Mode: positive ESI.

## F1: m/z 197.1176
[155.107,100] "C9H15O2+ (loss of C2H2O)" / [197.117,64] "C11H17O3+ precursor" / [109.101,39] "C8H13+ (loss of C3H4O3)" / [179.107,37] "C11H15O2+ (loss of H2O)" / [137.096,27] "C9H13O+ (loss of C2H4O2)" / [107.086,26] "C8H11+ (loss of C3H6O3)" / [165.075,24] / [125.096,16] "C8H13O+ (loss of C3H4O2)" / [139.076,15] "C8H11O2+ (loss of C3H6O)" / [95.086,14] "C7H11+ (loss of C4H6O3)" / [133.101,14] / [161.096,12] "C11H13O+ (loss of 2 H2O)" / [151.112,11] "C10H15O+ (loss of CH2O2)" / [93.070,10] "C7H9+ (loss of C4H8O3)"
Assignment: Ion formula C11H17O3+; adduct and structure open. Confidence 1.00. RT = 5.3 min

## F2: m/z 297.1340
[233.118,100] "C14H17O3+ (loss of CH2O2 + H2O)" / [251.128,84] "C14H19O4+ (loss of CH2O2)" / [205.123,47] "C13H17O2+ (loss of C2H4O4)" / [279.123,46] "C15H19O5+ (loss of H2O)" / [297.133,33] "C15H21O6+ precursor" / [191.107,31] "C12H15O2+ (loss of C3H6O4)" / [215.107,28] "C14H15O2+ (loss of CH6O4)" / [187.112,23] "C13H15O+ (loss of C2H6O5)" / [219.102,22] / [261.112,20] "C15H17O4+ (loss of 2 H2O)" / [137.060,20] / [83.049,20] "C5H7O+" / [173.097,18] "C12H13O+ (loss of C3H8O5)" / [97.065,17] "C6H9O+"
Assignment: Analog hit: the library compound | CC1C(=O)OC2C1CCC1(C)C(=O)C(=O)C(O)C(C)C21 | [M+H]+ | delta +15.9949 | +O. That gives C15H20O6 ([M+H]+). The formula is firmer than the structure. RT = 5.3 min

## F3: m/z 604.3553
[173.081,100] "C8H13O4+" / [89.060,53] "C4H9O2+" / [155.071,52] "C8H11O3+" / [133.086,34] / [261.134,24] "C12H21O6+" / [217.108,20] "C10H17O5+" / [111.044,14] "C6H7O2+" / [177.113,10] "C8H17O4+" / [305.160,10] "C14H25O7+" / [569.318,6] "C26H49O13+ (loss of H2O + NH3)" / [87.044,6] "C4H7O2+" / [129.055,5] "C6H9O3+" / [459.281,5] "C20H43O11+ (loss of C6H11NO3)" / [349.187,5]
Assignment: Ion C26H54NO14+, likely [M+NH4]+ of C26H50O14; structure open. Confidence 0.99. RT = 5.4 min.
Ranked candidates for C26H50O14 [M+NH4]+: O=C(O)CCCCC(=O)OCCOCCOCCOCCOCCOCCOCCOCCOCCOCCO: 0.43; something else: 0.57

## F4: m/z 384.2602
[155.107,100] "C9H15O2+" / [349.223,47] "C17H33O7+ (loss of H2O + NH3)" / [83.086,37] "C6H11+" / [89.060,33] "C4H9O2+" / [111.081,30] "C7H11O+" / [133.086,25] / [129.091,22] "C7H13O2+" / [173.118,21] "C9H17O3+" / [217.144,16] / [261.170,14] / [99.044,11] "C5H7O2+" / [109.101,7] "C8H13+" / [367.233,6] "C17H35O8+ (loss of NH3)" / [117.055,4] "C5H9O3+"
Assignment: Ion C17H38NO8+, likely [M+NH4]+ of C17H34O8; structure open. Confidence 0.99. RT = 5.4 min

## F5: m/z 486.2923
[187.097,100] "C9H15O4+" / [169.086,22] "C9H13O3+" / [231.123,19] "C11H19O5+" / [275.149,15] / [89.060,14] "C4H9O2+" / [451.254,10] "C21H39O10+ (loss of H2O + NH3)" / [133.086,9] / [143.070,8] "C7H11O3+" / [125.060,8] "C7H9O2+" / [319.176,6] / [363.202,3] / [141.091,3] / [97.065,3]
Assignment: Ion C21H44NO11+, likely [M+NH4]+ of C21H40O11; structure open. Confidence 0.95. RT = 5.4 min.
Ranked candidates for C21H40O11 [M+NH4]+: O=C(O)CCCCCC(=O)OCCOCCOCCOCCOCCOCCOCCO (in silico): 0.16; something else: 0.84

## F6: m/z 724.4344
[117.055,100] "C5H9O3+" / [89.060,46] "C4H9O2+" / [133.086,29] / [87.044,11] "C4H7O2+" / [161.081,10] "C7H13O4+" / [177.113,7] "C8H17O4+" / [131.071,3] / [724.427,3] "C31H66NO17+ precursor" / [117.092,2]
Assignment: Ion C31H66NO17+, likely [M+NH4]+ of C31H62O17; structure open. Likely class: Carboxylic acids and derivatives. Confidence 0.96. RT = 5.5 min.
Ranked candidates for C31H62O17 [M+NH4]+: COC(=O)COCCOCCOCCOCCOCCOCCOCCOCCOCCOCCOCCOCCOCCOCCO: 0.44; O=C(O)CCOCCOCCOCCOCCOCCOCCOCCOCCOCCOCCOCCOCCOCCOCCO: 0.09; something else: 0.47

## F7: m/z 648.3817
[173.081,100] "C8H13O4+" / [89.060,56] "C4H9O2+" / [155.071,53] "C8H11O3+" / [133.086,38] / [261.134,23] "C12H21O6+" / [217.108,19] "C10H17O5+" / [111.044,14] "C6H7O2+" / [305.160,10] "C14H25O7+" / [177.112,9] "C8H17O4+" / [87.044,6] "C4H7O2+" / [129.055,6] "C6H9O3+" / [613.344,5] "C28H53O14+ (loss of H2O + NH3)" / [83.049,4] "C5H7O+" / [137.060,4] "C8H9O2+"
Assignment: Ion C28H58NO15+, likely [M+NH4]+ of C28H54O15; structure open. Confidence 0.99. RT = 5.5 min.
Ranked candidates for C28H54O15 [M+NH4]+: O=C(O)CCCCC(=O)OCCOCCOCCOCCOCCOCCOCCOCCOCCOCCOCCO: 0.43; something else: 0.57

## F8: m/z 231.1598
[125.096,100] "C8H13O+ (loss of C4H10O3)" / [169.123,99] "C10H17O2+ (loss of C2H6O2)" / [97.101,87] "C7H13+ (loss of C5H10O4)" / [231.160,66] "C12H23O4+ precursor" / [99.044,37] "C5H7O2+ (loss of C7H16O2)" / [107.086,29] "C8H11+ (loss of C4H12O4)" / [81.070,23] "C6H9+ (loss of C6H14O4)" / [79.055,22] "C6H7+ (loss of C6H16O4)" / [83.086,21] "C6H11+ (loss of C6H12O4)" / [89.060,12] "C4H9O2+ (loss of C8H14O2)" / [143.107,11] "C8H15O2+ (loss of C4H8O2)" / [185.133,11] / [187.133,10] "C10H19O3+ (loss of C2H4O)" / [171.117,9]
Assignment: Ion formula C12H23O4+; adduct and structure open. Confidence 1.00. RT = 5.5 min

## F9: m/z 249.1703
[231.160,100] "C12H23O4+ (loss of H2O)" / [125.096,94] "C8H13O+ (loss of C4H12O4)" / [169.123,86] "C10H17O2+ (loss of C2H8O3)" / [97.101,70] "C7H13+ (loss of C5H12O5)" / [203.107,31] / [107.086,27] "C8H11+ (loss of C4H14O5)" / [161.097,27] "C11H13O+ (loss of CH12O4)" / [189.091,26] / [231.139,26] / [81.070,22] "C6H9+ (loss of C6H16O5)" / [189.128,21] / [203.143,21] / [145.102,20] "C11H13+ (loss of CH12O5)" / [99.044,19] "C5H7O2+ (loss of C7H18O3)"
Assignment: Ion C12H25O5+, likely [M+H]+ of C12H24O5; structure open. Confidence 0.98. RT = 5.5 min.
Ranked candidates for C12H24O5 [M+H]+: O=C(CCCCCCCO)OCCOCCO (in silico): 0.16; something else: 0.84

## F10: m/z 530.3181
[231.123,100] "C11H19O5+" / [275.150,42] "C13H23O6+" / [187.097,34] "C9H15O4+" / [201.113,27] "C10H17O4+" / [185.118,24] "C10H17O3+" / [89.060,24] "C4H9O2+" / [133.086,15] / [257.139,11] "C13H21O5+" / [169.086,11] "C9H13O3+" / [95.086,7] "C7H11+" / [245.139,7] "C12H21O5+" / [213.112,6] "C11H17O4+" / [175.097,6] "C8H15O4+" / [495.281,5] "C23H43O11+ (loss of H2O + NH3)"
Assignment: Ion C23H48NO12+, likely [M+NH4]+ of C23H44O12; structure open. Confidence 0.97. RT = 5.5 min

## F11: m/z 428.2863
[155.107,100] "C9H15O2+" / [89.060,37] "C4H9O2+" / [83.086,35] "C6H11+" / [393.249,27] "C19H37O8+ (loss of H2O + NH3)" / [111.081,24] "C7H11O+" / [133.086,21] / [129.091,19] "C7H13O2+" / [217.144,17] "C11H21O4+" / [173.118,15] "C9H17O3+" / [99.044,11] "C5H7O2+" / [261.170,7] / [305.196,6] / [177.112,5] "C8H17O4+" / [109.101,4] "C8H13+"
Assignment: Ion C19H42NO9+, likely [M+NH4]+ of C19H38O9; structure open. Confidence 0.93. RT = 5.5 min

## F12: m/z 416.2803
[416.283,100] "C25H38NO4+ precursor" / [398.270,34] "C25H36NO3+ (loss of H2O)" / [274.217,20] "C18H28NO+ (loss of C7H10O3)" / [190.159,18] "C13H20N+" / [138.128,5] "C9H16N+" / [380.260,4] "C25H34NO2+ (loss of 2 H2O)" / [177.151,4] "C12H19N+•" / [162.128,4] "C11H16N+" / [381.153,4] / [188.144,3] "C13H18N+" / [178.159,3] "C12H20N+" / [363.144,3] / [335.150,3] / [384.218,2]
Assignment: Ion C25H38NO4+, likely [M+H]+ of C25H37NO4; structure open. Confidence 0.80. RT = 5.5 min.
Ranked candidates for C25H37NO4 [M+H]+: Phomacin C, CC1=CC2C=C(C)C(C)C3C(CC(C)C)NC(=O)C23C(=O)C=CC(O)CC(CO)C1: 0.09; Cytochrysin B, CC1=CC2C=C(C)C(C)C3C(CC(C)C)NC(=O)C23OC(=O)C=CC(O)CC(C)C1: 0.04; something else: 0.87

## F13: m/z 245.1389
[245.140,100] "C12H21O5+ precursor" / [83.086,100] "C6H11+ (loss of C6H10O5)" / [111.081,72] "C7H11O+ (loss of C5H10O4)" / [189.113,52] "C9H17O4+ (loss of C3H4O)" / [175.097,48] "C8H15O4+ (loss of C4H6O)" / [157.086,43] "C8H13O3+ (loss of C4H8O2)" / [121.101,39] "C9H13+ (loss of C3H8O5)" / [139.076,33] "C8H11O2+ (loss of C4H10O3)" / [139.112,24] "C9H15O+ (loss of C3H6O4)" / [93.070,22] "C7H9+ (loss of C5H12O5)" / [163.112,21] "C11H15O+ (loss of CH6O4)" / [227.130,16] / [95.086,14] "C7H11+ (loss of C5H10O5)" / [128.144,14]
Assignment: Ion formula C12H21O5+; adduct and structure open. Confidence 1.00. RT = 5.6 min

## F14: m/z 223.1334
[223.133,100] "C13H19O3+ precursor" / [205.123,49] "C13H17O2+ (loss of H2O)" / [163.112,44] "C11H15O+ (loss of C2H4O2)" / [147.081,26] "C10H11O+ (loss of C3H8O2)" / [107.086,25] "C8H11+ (loss of C5H8O3)" / [159.117,24] "C12H15+ (loss of CH2O2 + H2O)" / [187.112,22] "C13H15O+ (loss of 2 H2O)" / [165.091,18] "C10H13O2+ (loss of C3H6O)" / [177.128,17] "C12H17O+ (loss of CH2O2)" / [95.086,17] "C7H11+ (loss of C6H8O3)" / [145.101,16] "C11H13+ (loss of C2H6O3)" / [119.086,16] "C9H11+ (loss of C4H8O3)" / [135.117,14] "C10H15+ (loss of C3H4O3)" / [121.101,13] "C9H13+ (loss of C4H6O3)"
Assignment: Ion formula C13H19O3+; adduct and structure open. Confidence 1.00. RT = 5.6 min

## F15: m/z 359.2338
[359.234,100] "C21H31N2O3+ precursor" / [205.134,98] "C12H17N2O+ (loss of C9H14O2)" / [149.096,34] "C10H13O+" / [161.096,27] "C11H13O+ (loss of C10H18N2O2)" / [164.107,25] "C10H14NO+ (loss of C11H17NO2)" / [133.101,24] / [135.081,22] "C9H11O+" / [107.086,20] "C8H11+" / [122.097,20] "C8H12N+" / [176.107,18] "C11H14NO+ (loss of C10H17NO2)" / [196.134,15] "C11H18NO2+ (loss of C10H13NO)" / [85.040,12] "C3H5N2O+" / [146.097,12] "C10H12N+" / [178.123,11] "C11H16NO+ (loss of C10H15NO2)"
Assignment: Ion formula C21H31N2O3+; adduct and structure open. Confidence 0.93. RT = 5.6 min

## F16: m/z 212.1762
[170.154,100] "C10H20NO+ (loss of CH2N2)" / [212.176,83] "C11H22N3O+ precursor" / [152.144,42] "C10H18N+ (loss of CH4N2O)"
Assignment: Ion C11H22N3O+, likely [M+H]+ of C11H21N3O; structure open. Confidence 0.82. RT = 5.6 min

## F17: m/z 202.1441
[170.118,100] "C9H16NO2+ (loss of CH4O)" / [125.096,46] "C8H13O+ (loss of C2H7NO2)" / [97.101,32] "C7H13+ (loss of C3H7NO3)" / [107.086,27] "C8H11+ (loss of C2H9NO3)" / [135.081,24] "C9H11O+ (loss of CH9NO2)" / [153.091,20] "C9H13O2+ (loss of CH7NO)" / [83.086,14] "C6H11+ (loss of C4H9NO3)" / [142.123,14] "C8H16NO+ (loss of C2H4O2)" / [152.079,9] / [124.112,8] "C8H14N+ (loss of C2H6O3)" / [124.084,7] / [184.206,6] / [79.055,5] "C6H7+ (loss of C4H13NO3)" / [152.107,5] "C9H14NO+ (loss of CH6O2)"
Assignment: Ion C10H20NO3+, likely [M+H]+ of C10H19NO3; structure open. Likely class: Fatty Acyls. Confidence 0.99. RT = 5.6 min.
Ranked candidates for C10H19NO3 [M+H]+: methyl 9-amino-9-oxononanoate, COC(=O)CCCCCCCC(N)=O: 0.42; 10-amino-10-oxodecanoic acid, NC(=O)CCCCCCCCC(=O)O: 0.03; 8-amino-3,6-dimethyl-8-oxooctanoic acid, CC(CCC(C)CC(=O)O)CC(N)=O: 0.03; something else: 0.52

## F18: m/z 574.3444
[231.123,100] "C11H19O5+" / [275.149,58] "C13H23O6+" / [201.112,51] "C10H17O4+" / [89.060,35] "C4H9O2+" / [185.118,30] "C10H17O3+" / [133.086,22] / [257.139,22] "C13H21O5+" / [245.139,13] "C12H21O5+" / [175.097,10] "C8H15O4+" / [213.112,10] "C11H17O4+" / [289.165,9] "C14H25O6+" / [83.086,9] "C6H11+" / [95.086,8] "C7H11+" / [187.097,8] "C9H15O4+"
Assignment: Ion C25H52NO13+, likely [M+NH4]+ of C25H48O13; structure open. Confidence 0.95. RT = 5.6 min

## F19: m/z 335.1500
[335.150,100] "C18H23O6+ precursor" / [317.140,63] "C18H21O5+ (loss of H2O)" / [229.163,61] / [207.092,48] / [289.145,47] "C17H21O4+ (loss of CH2O2)" / [271.134,45] "C17H19O3+ (loss of CH2O2 + H2O)" / [243.138,39] "C16H19O2+ (loss of C2H4O4)" / [317.176,34] / [299.129,32] "C18H19O4+ (loss of 2 H2O)" / [229.123,31] "C15H17O2+ (loss of C3H6O4)" / [299.165,29] / [81.070,27] "C6H9+" / [271.170,26] / [257.118,25] "C16H17O3+ (loss of C2H6O3)"
Assignment: Ion formula C18H23O6+; adduct and structure open. Confidence 1.00. RT = 5.7 min

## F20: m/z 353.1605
[289.144,100] "C17H21O4+ (loss of CH2O2 + H2O)" / [335.150,98] "C18H23O6+ (loss of H2O)" / [317.140,94] "C18H21O5+ (loss of 2 H2O)" / [229.123,60] "C15H17O2+ (loss of C3H8O5)" / [271.134,59] "C17H19O3+ (loss of CH6O4)" / [353.161,58] "C18H25O7+ precursor" / [243.139,56] "C16H19O2+ (loss of C2H6O5)" / [307.155,56] "C17H23O5+ (loss of CH2O2)" / [173.096,43] "C12H13O+ (loss of C6H12O6)" / [119.086,42] "C9H11+" / [109.065,42] "C7H9O+" / [107.086,41] "C8H11+" / [187.112,40] "C13H15O+ (loss of C5H10O6)" / [275.129,40] "C16H19O4+ (loss of C2H6O3)"
Assignment: Ion C18H25O7+, likely [M+H]+ of C18H24O7; structure open. Confidence 0.92. RT = 5.7 min

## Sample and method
Source given for the study: environmental samples
Mass spectrometer: Q Exactive
Study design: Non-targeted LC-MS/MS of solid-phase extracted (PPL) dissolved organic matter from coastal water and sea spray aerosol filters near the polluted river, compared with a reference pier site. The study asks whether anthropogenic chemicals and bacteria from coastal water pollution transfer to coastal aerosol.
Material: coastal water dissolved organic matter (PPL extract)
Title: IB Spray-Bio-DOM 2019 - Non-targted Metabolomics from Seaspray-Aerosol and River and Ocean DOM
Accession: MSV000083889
